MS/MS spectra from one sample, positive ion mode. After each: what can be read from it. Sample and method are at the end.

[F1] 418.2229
83.0495 | 8 = C5H7O+ / 176.0705 | 15 = C10H10NO2+ / 204.0653 | 8 = C11H10NO3+ / 272.2007 | 12 = C18H26NO+ / 276.1590 | 6 = C16H22NO3+ / 300.1955 | 5 = C19H26NO2+ / 330.2065 | 7 = C20H28NO3+ / 358.2015 | 66 = C21H28NO4+ / 359.2046 | 17 / 418.2225 | 100 = C23H32NO6+ precursor
Annotation: Ion formula C23H32NO6+; adduct and structure open. Retention 6.1 min.

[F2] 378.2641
247.1536 | 1 / 248.1628 | 1 / 278.2119 | 2 = C17H28NO2+ / 293.1645 | 4 / 294.1661 | 1 / 332.2586 | 36 = C21H34NO2+ / 333.2645 | 8 / 334.2646 | 2 / 349.2227 | 2 / 378.2649 | 100 = C22H36NO4+ precursor
Annotation: Ion formula C22H36NO4+; adduct and structure open. Retention 6.1 min.

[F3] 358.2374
150.0917 | 21 = C9H12NO+ / 158.0975 | 12 / 172.1124 | 12 = C12H14N+ / 178.0859 | 30 = C10H12NO2+ / 200.1060 | 14 = C13H14NO+ / 204.1020 | 26 = C12H14NO2+ / 284.2367 | 26 = C20H30N+ / 330.2439 | 100 = C21H32NO2+ / 331.2464 | 21 / 358.2372 | 49 = C22H32NO3+ precursor
Annotation: C22H32NO3+; most likely C22H31NO3 as [M+H]+. No structure assigned. Retention 6.2 min.
Possible structures for C22H33NO4 [M+H-H2O]+ (probability): Neotuberostemonine, CCC1C2CCCCN3C(C4CC(C)C(=O)O4)CC(C4C(C)C(=O)OC14)C23 0.15; not listed 0.85

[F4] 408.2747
127.1113 | 18 = C8H15O+ / 163.0759 | 100 = C10H11O2+ / 236.1653 | 52 = C14H22NO2+ / 254.1744 | 49 = C14H24NO3+ / 264.1609 | 97 / 304.1898 | 17 = C18H26NO3+ / 344.2249 | 33 / 390.2626 | 69 = C23H36NO4+ / 391.2672 | 22 / 408.2706 | 18 = C23H38NO5+ precursor
Annotation: Ion formula C23H38NO5+; adduct and structure open. Retention 6.3 min.

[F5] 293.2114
93.0699 | 28 = C7H9+ / 95.0859 | 26 = C7H11+ / 105.0691 | 54 = C8H9+ / 119.0839 | 30 / 121.0648 | 31 = C8H9O+ / 131.0848 | 35 = C10H11+ / 133.1015 | 56 = C10H13+ / 145.1007 | 43 = C11H13+ / 147.1173 | 40 = C11H15+ / 275.2010 | 100 = C18H27O2+
Annotation: C18H29O3+; most likely C18H28O3 as [M+H]+. No structure assigned. Retention 6.5 min.
Possible structures for C18H28O3 [M+H]+ (probability): 10-OPDA, CCC=CCC1C=CC(=O)C1CCCCCCCC(=O)O 0.11; 8-[3-oxo-2-[(E)-pent-2-enyl]cyclopenten-1-yl]octanoic acid, CCC=CCC1=C(CCCCCCCC(=O)O)CCC1=O 0.11; not listed 0.78

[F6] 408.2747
86.0607 | 20 = C4H8NO+ / 112.0757 | 32 = C6H10NO+ / 138.0549 | 17 = C7H8NO2+ / 164.0702 | 10 = C9H10NO2+ / 166.0507 | 24 / 184.0601 | 17 = C8H10NO4+ / 277.1794 | 10 = C17H25O3+ / 316.2262 | 9 = C20H30NO2+ / 390.2647 | 12 = C23H36NO4+ / 408.2748 | 100 = C23H38NO5+ precursor
Annotation: Ion formula C23H38NO5+; adduct and structure open. Retention 6.8 min.

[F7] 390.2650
119.0479 | 14 / 188.1084 | 16 / 222.1115 | 18 = C12H16NO3+ / 274.1430 | 13 = C16H20NO3+ / 286.2151 | 36 = C19H28NO+ / 292.1530 | 11 = C16H22NO4+ / 318.2074 | 18 = C19H28NO3+ / 372.2532 | 100 = C23H34NO3+ / 373.2581 | 22 / 390.2657 | 24 = C23H36NO4+ precursor
Annotation: Ion formula C23H36NO4+; adduct and structure open. Retention 6.8 min.

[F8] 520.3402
86.0965 | 4 / 104.1069 | 21 = C5H14NO+ / 124.9994 | 6 = C2H6O4P+ / 184.0733 | 100 = C5H15NO4P+ / 185.0767 | 6 / 258.1105 | 3 / 337.2742 | 3 / 502.3301 | 4 = C26H49NO6P+ / 520.3405 | 22 = C26H51NO7P+ precursor
Annotation: Fragments are those of a lysophosphatidylcholine. Mass fits LPC 18:2, C26H50NO7P, as [M+H]+. Retention 6.8 min.

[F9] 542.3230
86.0963 | 3 / 104.1070 | 25 = C5H14NO+ / 146.9825 | 17 = C2H5NaO4P+ / 337.2749 | 11 = C21H37O3+ / 338.2781 | 3 / 483.2485 | 100 = C23H41NaO7P+ / 484.2503 | 22 / 485.2548 | 4 / 502.3305 | 3 / 542.3225 | 18
Annotation: C26H50NNaO7P+; most likely C26H50NO7P as [M+Na]+. No structure assigned. Retention 6.8 min.

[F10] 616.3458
140.0692 | 12 / 188.0918 | 31 = C8H14NO4+ / 206.1028 | 11 = C8H16NO5+ / 220.0363 | 9 = C7H11NO5P+ / 313.2739 | 100 = C19H37O3+ / 314.2767 | 21 / 477.9866 | 10 / 514.2961 | 15 / 532.3052 | 36 = C26H47NO8P+ / 540.0050 | 24
Annotation: C27H55NO12P+; most likely C27H54NO12P as [M+H]+. No structure assigned. Class: Glycerophospholipids. Retention 6.9 min.
Possible structures for C27H54NO12P [M+H]+ (probability): CCCCCCCCCCCCCCCC(=O)OCC(O)COP(=O)(O)OCCNCC1(O)OCC(O)C(O)C1O 0.41; CCCCCCCCCCCCCCCC(=O)OC(CO)COP(=O)(O)OCCNCC1(O)OCC(O)C(O)C1O 0.13; not listed 0.46

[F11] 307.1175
118.0405 | 24 = C8H6O+• / 133.0647 | 100 = C9H9O+ / 137.0605 | 45 = C8H9O2+ / 149.0599 | 24 = C9H9O2+ / 161.0600 | 21 = C10H9O2+ / 165.0560 | 27 / 177.0547 | 34 = C10H9O3+ / 189.0928 | 22 / 191.0713 | 50 / 207.0621 | 21
Annotation: Ion formula C16H19O6+; adduct and structure open. Retention 6.9 min.

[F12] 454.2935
155.0103 | 4 / 239.2372 | 3 / 282.2791 | 18 = C18H36NO+ / 283.2821 | 4 / 313.2738 | 100 = C19H37O3+ / 314.2773 | 22 / 315.2790 | 2
Annotation: Lipid: LPE 16:0 (C21H44NO7P, [M+H]+). Retention 7.0 min.

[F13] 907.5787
216.0631 | 7 = C5H15NO6P+ / 313.2743 | 90 = C19H37O3+ / 314.2763 | 20 / 393.2410 | 9 / 433.2328 | 7 / 436.2813 | 21 = C21H43NO6P+ / 437.2866 | 6 / 454.2929 | 100 / 455.2960 | 22 / 476.2747 | 15
Annotation: Ion formula C42H89N2O14P2+; adduct and structure open. Retention 7.0 min.

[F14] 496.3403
86.0966 | 4 = C5H12N+ / 104.1070 | 21 = C5H14NO+ / 124.9994 | 7 = C2H6O4P+ / 184.0733 | 100 = C5H15NO4P+ / 185.0763 | 6 / 258.1103 | 3 / 313.2737 | 6 = C19H37O3+ / 478.3293 | 4 = C24H49NO6P+ / 496.3399 | 18 = C24H51NO7P+ precursor
Annotation: Lipid: LPC 16:0 (C24H50NO7P, [M+H]+). Retention 7.0 min.

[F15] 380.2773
119.0854 | 79 = C9H11+ / 121.1002 | 41 = C9H13+ / 133.1012 | 74 = C10H13+ / 145.1017 | 25 = C11H13+ / 147.1167 | 49 = C11H15+ / 175.1131 | 34 / 175.1470 | 60 = C13H19+ / 189.1638 | 100 = C14H21+ / 217.1593 | 91 = C15H21O+ / 235.1701 | 29 = C15H23O2+
Annotation: Ion formula C22H38NO4+; adduct and structure open. Retention 7.1 min.

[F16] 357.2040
119.0845 | 82 = C9H11+ / 121.1009 | 46 = C9H13+ / 133.1010 | 67 = C10H13+ / 147.1160 | 38 = C11H15+ / 157.1025 | 32 / 175.1120 | 35 = C12H15O+ / 175.1487 | 53 = C13H19+ / 189.1644 | 37 = C14H21+ / 217.1593 | 36 = C15H21O+ / 257.1514 | 100 = C15H22NaO2+
Annotation: C20H30NaO4+; most likely C20H30O4 as [M+Na]+. No structure assigned. Retention 7.1 min.
Possible structures for C20H30O4 [M+Na]+ (probability): Crispanone, CC=C(C)C(=O)OC1C=C(C)CCC2(O)C(C(C)C)CC(=O)C12C 0.18; Lapidine, CC=C(C)C(=O)OC1CC(C)=CC(=O)C2(C)CCC(O)(C(C)C)C12 0.09; not listed 0.73

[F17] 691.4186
161.1322 | 9 = C12H17+ / 257.1506 | 58 = C15H22NaO2+ / 258.1539 | 8 / 259.1655 | 10 = C15H24NaO2+ / 275.1625 | 11 = C15H24NaO3+ / 357.2032 | 60 = C20H30NaO4+ / 358.2074 | 15 / 359.2191 | 100 = C20H32NaO4+ / 360.2224 | 19 / 361.2330 | 7 = C20H34NaO4+
Annotation: Ion formula C40H60NaO8+; adduct and structure open. Retention 7.1 min.

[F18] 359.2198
105.0688 | 13 = C8H9+ / 107.0849 | 13 = C8H11+ / 109.1022 | 8 / 133.1021 | 7 / 135.1165 | 13 = C10H15+ / 145.1018 | 9 = C11H13+ / 201.1261 | 41 / 259.1665 | 78 = C15H24NaO2+ / 260.1713 | 8 / 359.2195 | 100 = C20H32NaO4+ precursor
Annotation: C20H32NaO4+; most likely C20H32O4 as [M+Na]+. No structure assigned. Class: Prenol lipids. Retention 7.1 min.

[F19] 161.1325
79.0545 | 16 = C6H7+ / 91.0543 | 47 = C7H7+ / 93.0696 | 14 = C7H9+ / 103.0522 | 18 / 105.0458 | 33 / 105.0702 | 100 = C8H9+ / 117.0694 | 42 = C9H9+ / 119.0861 | 58 = C9H11+ / 131.0867 | 34 / 133.1010 | 22 = C10H13+
Annotation: Ion formula C12H17+; adduct and structure open. Retention 7.1 min.
Possible structures for C12H18O [M+H-H2O]+ (probability): 1-ethenyl-2-methyl-5-prop-1-en-2-ylcyclohex-2-en-1-ol, C=CC1(O)CC(C(=C)C)CC=C1C 0.19; not listed 0.81

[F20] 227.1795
128.0622 | 100 = C10H8+• / 129.0694 | 92 = C10H9+ / 141.0691 | 64 = C11H9+ / 142.0773 | 60 = C11H10+• / 143.0852 | 74 = C11H11+ / 155.0848 | 54 = C12H11+ / 157.1004 | 57 = C12H13+ / 169.1006 | 39 = C13H13+ / 183.1163 | 42 = C14H15+ / 227.1798 | 45 = C17H23+ precursor
Annotation: Ion formula C17H23+; adduct and structure open. Retention 7.2 min.

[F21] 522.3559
86.0967 | 4 = C5H12N+ / 104.1073 | 23 = C5H14NO+ / 124.9998 | 6 = C2H6O4P+ / 184.0733 | 100 = C5H15NO4P+ / 185.0761 | 7 / 258.1101 | 3 / 339.2891 | 4 = C21H39O3+ / 504.3447 | 5 = C26H51NO6P+ / 522.3555 | 24 = C26H53NO7P+ precursor
Annotation: Fragments are those of a lysophosphatidylcholine. Mass fits LPC 18:1, C26H52NO7P, as [M+H]+. Retention 7.2 min.

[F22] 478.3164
119.0848 | 18 = C9H11+ / 145.0999 | 30 / 165.0912 | 14 = C10H13O2+ / 173.0963 | 31 = C12H13O+ / 173.1315 | 18 = C13H17+ / 187.1485 | 23 = C14H19+ / 205.1585 | 34 = C14H21O+ / 215.1436 | 100 = C15H19O+ / 216.1458 | 17 / 233.1535 | 60 = C15H21O2+
Annotation: C27H44NO6+; most likely C27H40O6 as [M+NH4]+. No structure assigned. Retention 7.3 min.

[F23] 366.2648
150.0909 | 14 = C9H12NO+ / 152.0702 | 30 = C8H10NO2+ / 153.1272 | 10 = C10H17O+ / 168.1012 | 100 = C9H14NO2+ / 170.0811 | 54 = C8H12NO3+ / 172.1354 | 17 / 198.1132 | 20 = C10H16NO3+ / 278.2114 | 18 = C17H28NO2+ / 320.2215 | 16 = C19H30NO3+ / 366.2643 | 32 = C21H36NO4+ precursor
Annotation: Ion formula C21H36NO4+; adduct and structure open. Retention 7.4 min.

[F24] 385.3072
83.0610 | 4 = C4H7N2+ / 84.0454 | 18 / 129.0649 | 19 = C5H9N2O2+ / 130.0495 | 100 = C5H8NO3+ / 131.0506 | 6 / 147.0755 | 26 = C5H11N2O3+ / 256.2648 | 12
Annotation: Gln-C16:0, C21H40N2O4, [M+H]+, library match (level 2). SMILES CCCCCCCCCCCCCCCC(=O)NC(CCC(N)=O)C(=O)O The spectrum does not place double bonds or branches. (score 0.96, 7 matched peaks). Retention 7.4 min.

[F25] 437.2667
95.0858 | 8 = C7H11+ / 98.9839 | 26 = H4O4P+ / 109.1007 | 8 = C8H13+ / 121.1001 | 7 = C9H13+ / 135.1154 | 8 / 155.0103 | 60 = C3H8O5P+ / 173.0202 | 14 = C3H10O6P+ / 265.2518 | 11 = C18H33O+ / 339.2898 | 100 = C21H39O3+ / 340.2929 | 23
Annotation: Lipid LPA 18:1 (C21H41O7P, [M+H]+), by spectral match. Retention 7.5 min.

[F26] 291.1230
83.0495 | 50 = C5H7O+ / 103.0539 | 7 = C8H7+ / 105.0699 | 14 = C8H9+ / 115.0546 | 5 = C9H7+ / 118.0414 | 18 = C8H6O+• / 133.0646 | 100 = C9H9O+ / 134.0672 | 9 / 161.0594 | 16 = C10H9O2+ / 176.0475 | 6 / 191.0704 | 43 = C11H11O3+
Annotation: Ion formula C16H19O5+; adduct and structure open. Retention 7.6 min.
Possible structures for C16H18O5 [M+H]+ (probability): CC=C(C)C(=O)OCC=Cc1cc(OC)c2c(c1)OCO2 (in silico) 0.10; CC=C(C)C(=O)OC(=CC)c1cc(OC)c2c(c1)OCO2 (in silico) 0.05; COc1cc(C=CCOC(=O)C=C(C)C)cc2c1OCO2 (in silico) 0.04; not listed 0.81

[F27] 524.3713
86.0970 | 4 / 104.1070 | 22 = C5H14NO+ / 124.9999 | 7 = C2H6O4P+ / 184.0733 | 100 = C5H15NO4P+ / 185.0766 | 6 / 258.1105 | 4 / 341.3054 | 5 = C21H41O3+ / 506.3614 | 4 = C26H53NO6P+ / 524.3710 | 23 = C26H55NO7P+ precursor
Annotation: Level 3: LPC 18:0 | C26H54NO7P | [M+H]+. Branching and the place of the chain on the backbone are not determined. Retention 7.7 min.

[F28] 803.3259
83.0493 | 30 = C5H7O+ / 291.1227 | 100 = C16H19O5+ / 292.1265 | 19 / 313.1049 | 78 = C16H18NaO5+ / 314.1085 | 14 / 331.1162 | 5 / 393.2396 | 5 = C24H34NaO3+ / 413.1577 | 39 / 414.1615 | 12 / 415.2236 | 19 = C26H32NaO3+
Annotation: Ion formula C42H52NaO14+; adduct and structure open. Class: Benzodioxoles. Retention 7.7 min.
Possible structures for C21H26O7 [2M+Na]+ (probability): CC=C(C)C(=O)OC(C)C(OC(=O)C(C)=CC)c1cc(OC)c2c(c1)OCO2 0.30; not listed 0.70

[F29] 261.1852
91.0548 | 37 = C7H7+ / 105.0440 | 17 / 106.0415 | 13 = C7H6O+• / 107.0489 | 18 = C7H7O+ / 115.0539 | 43 = C9H7+ / 116.0602 | 16 / 134.0358 | 14 = C8H6O2+• / 135.0802 | 100 = C9H11O+ / 136.0842 | 14 / 163.0758 | 40 = C10H11O2+
Annotation: Ion formula C17H25O2+; adduct and structure open. Retention 7.8 min.
Possible structures for C17H24O2 [M+H]+ (probability): Panaxydol, C=CC(O)C#CC#CCC1OC1CCCCCCC 0.07; falcarindiol, C=CC(O)C#CC#CC(O)C=CCCCCCCC 0.05; 1-(3-methoxy-4-methylphenyl)non-4-en-3-one, CCCCC=CC(=O)CCc1ccc(C)c(OC)c1 0.03; not listed 0.85

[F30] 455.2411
131.0847 | 10 = C10H11+ / 145.1013 | 9 = C11H13+ / 173.1324 | 10 = C13H17+ / 203.1435 | 9 = C14H19O+ / 215.1429 | 15 = C15H19O+ / 233.1539 | 21 = C15H21O2+ / 255.1358 | 35 = C15H20NaO2+ / 355.1876 | 100 = C20H28NaO4+ / 356.1914 | 21 / 455.2411 | 12 = C25H36NaO6+ precursor
Annotation: C25H36NaO6+; most likely C25H36O6 as [M+Na]+. No structure assigned. Class: Prenol lipids. Retention 7.8 min.
Possible structures for C25H36O6 [M+Na]+ (probability): CC=C(C)C(=O)OC1CC(OC(=O)C(C)=CC)C2(C)C3C(=O)CC(C)C2C3C1(C)CO 0.04; CC=C(C)C(=O)OCC1=CC(OC(=O)C(C)=CC)C2(C)C(=O)CC(C(C)C)C2(O)CC1 (in silico) 0.04; CC=C(C)C(=O)OC1CC(C)=CC(OC(=O)C(C)=CC)C2(C)C(=O)CC(O)(C(C)C)C12 (in silico) 0.03; not listed 0.89

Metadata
Source given for the study: food metagenome
Instrument: maXis
Study design: Untargeted LC-MS/MS metabolomics of non-fermented liquid foods and beverages such as sauces, juices, milks and sodas, from the Global FoodOmics project. Samples are ethanol extracts of diverse food items, with blanks and a standard mix as controls.
Extract: ethanol
Material: Carrot_juice
Method: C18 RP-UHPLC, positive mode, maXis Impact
Study: GFOP - Food - Plate8 normalLQ
